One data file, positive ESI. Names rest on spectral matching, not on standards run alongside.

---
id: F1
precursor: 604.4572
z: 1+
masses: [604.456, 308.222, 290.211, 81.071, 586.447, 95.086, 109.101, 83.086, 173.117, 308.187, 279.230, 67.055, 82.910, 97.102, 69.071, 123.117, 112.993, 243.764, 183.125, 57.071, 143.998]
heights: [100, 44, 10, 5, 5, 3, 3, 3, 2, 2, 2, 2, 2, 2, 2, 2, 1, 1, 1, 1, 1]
annotation: ["C36H62NO6+ (precursor)", "C18H30NO3+", "C18H28NO2+", "C6H9+", "C36H60NO5+ (loss of H2O)", "C7H11+", "C8H13+", "C6H11+", "C9H17O3+", "C17H26NO4+", null, "C5H7+", null, "C7H13+", "C5H9+", null, null, null, null, null, null]
-> Tentative composition C36H62NO6+. Observed at 450 s.

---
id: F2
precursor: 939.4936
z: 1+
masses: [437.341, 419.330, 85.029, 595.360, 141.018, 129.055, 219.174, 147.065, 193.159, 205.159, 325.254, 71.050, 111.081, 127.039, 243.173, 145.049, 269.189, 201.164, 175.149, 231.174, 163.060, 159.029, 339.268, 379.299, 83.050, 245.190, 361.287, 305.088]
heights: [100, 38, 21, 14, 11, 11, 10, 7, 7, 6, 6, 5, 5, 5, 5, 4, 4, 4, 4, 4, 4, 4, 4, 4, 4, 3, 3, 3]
annotation: ["C30H45O2+", "C30H43O+", "C4H5O2+", null, "C6H5O4+", "C6H9O3+", "C15H23O+", "C6H11O4+", "C13H21O+", "C14H21O+", "C23H33O+", "C4H7O+", "C7H11O+", "C6H7O3+", null, "C6H9O4+", "C19H25O+", "C15H21+", "C13H19+", null, null, null, null, null, null, null, null, null]
-> Composition C48H75O18+; not identified further. Observed at 418 s.

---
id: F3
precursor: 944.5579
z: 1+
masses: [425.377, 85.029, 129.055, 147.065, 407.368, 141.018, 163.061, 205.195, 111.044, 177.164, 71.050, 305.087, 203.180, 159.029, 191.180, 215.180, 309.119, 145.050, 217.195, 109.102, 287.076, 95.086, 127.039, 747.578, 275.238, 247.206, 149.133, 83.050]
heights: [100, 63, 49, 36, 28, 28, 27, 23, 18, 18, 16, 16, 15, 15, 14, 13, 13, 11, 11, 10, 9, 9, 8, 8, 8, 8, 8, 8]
annotation: ["C30H49O+", "C4H5O2+", "C6H9O3+", "C6H11O4+", "C30H47+", "C6H5O4+", "C6H11O5+", "C15H25+", "C6H7O2+", "C13H21+", "C4H7O+", "C12H17O9+", "C15H23+", "C6H7O5+", "C14H23+", "C16H23+", "C12H21O9+", "C6H9O4+", "C16H25+", "C8H13+", "C12H15O8+", null, "C6H7O3+", null, "C19H31O+", "C17H27O+", null, null]
-> [M+NH4]+ of C48H78O17; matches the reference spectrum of CC1OC(OC2C(OC3C(OC4CCC5(C)C(CCC6(C)C5CC=C5C7CC(C)(C)CC(O)C7(C)CCC56C)C4(C)C)OC(C(=O)O)C(O)C3O)OC(CO)C(O)C2O)C(O)C(O)C1O. Regioisomers cannot be ruled out by MS2. Observed at 415 s.

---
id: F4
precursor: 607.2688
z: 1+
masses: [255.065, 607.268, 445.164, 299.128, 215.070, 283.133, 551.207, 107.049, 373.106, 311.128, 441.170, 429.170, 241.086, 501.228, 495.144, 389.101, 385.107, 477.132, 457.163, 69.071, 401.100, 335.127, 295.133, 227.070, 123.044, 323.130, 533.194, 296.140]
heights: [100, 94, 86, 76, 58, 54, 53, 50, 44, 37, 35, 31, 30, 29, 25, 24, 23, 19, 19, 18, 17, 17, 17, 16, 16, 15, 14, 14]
annotation: ["C15H11O4+", "C38H39O7+ (precursor)", "C27H25O6+ (loss of C11H14O)", "C18H19O4+", "C13H11O3+", "C18H19O3+", "C34H31O7+ (loss of C4H8)", "C7H7O+", "C23H17O5+", "C19H19O4+", "C28H25O5+ (loss of C10H14O2)", "C27H25O5+ (loss of C11H14O2)", "C15H13O3+", "C31H33O6+ (loss of C7H6O)", "C30H23O7+ (loss of C8H16)", "C23H17O6+", "C24H17O5+", "C30H21O6+ (loss of C8H18O)", "C28H25O6+ (loss of C10H14O)", "C5H9+", null, "C21H19O4+", "C19H19O3+", "C14H11O3+", "C7H7O2+", "C20H19O4+", "C34H29O6+ (loss of C4H10O)", "C19H20O3+•"]
-> Likely formula C38H38O7 ([M+H]+, ion C38H39O7+). Observed at 444 s.

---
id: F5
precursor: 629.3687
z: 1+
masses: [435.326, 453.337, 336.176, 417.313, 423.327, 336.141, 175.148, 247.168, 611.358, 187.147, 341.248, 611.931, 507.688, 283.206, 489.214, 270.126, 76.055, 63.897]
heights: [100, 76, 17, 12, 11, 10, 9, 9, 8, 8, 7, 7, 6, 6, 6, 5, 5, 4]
annotation: ["C30H43O2+ (loss of C6H10O7)", "C30H45O3+ (loss of C6H8O6)", null, "C30H41O+", "C29H43O2+", null, "C13H19+", "C16H23O2+", "C36H51O8+ (loss of H2O)", "C14H19+", "C23H33O2+", null, null, "C20H27O+", "C26H33O9+ (loss of C10H20)", null, null, null]
-> Composition C36H53O9+; not identified further. Observed at 411 s.

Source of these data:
Organism or sample type: Stylosanthes biflora
MS platform: Orbitrap Fusion
Study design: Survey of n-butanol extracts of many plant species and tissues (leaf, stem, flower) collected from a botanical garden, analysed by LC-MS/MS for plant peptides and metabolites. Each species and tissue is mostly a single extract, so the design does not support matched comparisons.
Setting: botanical garden, adult live plants
Data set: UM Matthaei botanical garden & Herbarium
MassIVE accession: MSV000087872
